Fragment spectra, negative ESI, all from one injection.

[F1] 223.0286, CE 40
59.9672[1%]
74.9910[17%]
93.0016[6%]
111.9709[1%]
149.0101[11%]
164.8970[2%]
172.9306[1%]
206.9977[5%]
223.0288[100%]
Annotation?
Peaks explained: 149.0101 C4H5O6-, 74.9910 C2H3OS-. The ion is best explained as C7H11O6S-. Retention 0.0 min.

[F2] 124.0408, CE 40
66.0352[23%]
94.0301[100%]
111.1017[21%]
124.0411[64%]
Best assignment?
Peaks explained: 94.0301 C5H4NO-, 66.0352 C4H4N-. Likely formula C6H7NO2 ([M-H]-, ion C6H6NO2-). Confidence 0.99. Retention 0.8 min.
Ranked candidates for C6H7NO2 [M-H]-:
- 0.12 5-(hydroxymethyl)-1H-pyrrole-2-carbaldehyde, O=Cc1ccc(CO)[nH]1
- 0.88 not listed

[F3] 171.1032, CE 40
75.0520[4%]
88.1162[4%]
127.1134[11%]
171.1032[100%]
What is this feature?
Ion formula C9H15O3-; adduct and structure open. Confidence 0.97. Retention 1.0 min.

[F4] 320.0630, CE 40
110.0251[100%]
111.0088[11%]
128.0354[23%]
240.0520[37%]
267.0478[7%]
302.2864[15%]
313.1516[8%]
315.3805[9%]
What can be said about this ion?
Assigned ions: 240.0520 C10H10NO6-, 128.0354 C5H6NO3-, 111.0088 C5H3O3-, 110.0251 C5H4NO2-. Likely formula C11H15NO10 ([M-H]-, ion C11H14NO10-). Likely class: Carboxylic acids and derivatives. Confidence 0.97. Retention 1.0 min.
Ranked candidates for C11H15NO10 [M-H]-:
- 0.47 O=C(O)CCC(NC(=O)CC(O)(CC(=O)O)C(=O)O)C(=O)O
- 0.30 O=C(O)CCC(NC(=O)C(O)(CC(=O)O)CC(=O)O)C(=O)O
- 0.23 not listed

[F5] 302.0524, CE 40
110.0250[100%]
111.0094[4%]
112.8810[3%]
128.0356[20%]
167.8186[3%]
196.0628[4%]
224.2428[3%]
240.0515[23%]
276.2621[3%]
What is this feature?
Likely formula C11H13NO9 ([M-H]-, ion C11H12NO9-). Likely class: Carboxylic acids and derivatives. Confidence 0.98. Retention 1.0 min.
Ranked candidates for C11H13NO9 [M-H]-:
- 0.12 O=C(O)CCC(C(=O)O)N1C(=O)CC(O)(CC(=O)O)C1=O
- 0.11 O=C(O)C=C(CC(=O)NC(CCC(=O)O)C(=O)O)C(=O)O (in silico)
- 0.77 not listed

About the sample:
Species: Mus musculus
Acquired on: Thermo Q Exactive HF hybrid Orbitrap
Sample: genotype: wild type; strain: C57 (wild-type control for Shank3b); material: anterior cingulate cortex; sample source: Anterior Cingulate Cortex; chromatography: Reversed phase; Thermo Hypersil GOLD aQ (100 x 2.1mm,1.9um); treatment: WT
Project: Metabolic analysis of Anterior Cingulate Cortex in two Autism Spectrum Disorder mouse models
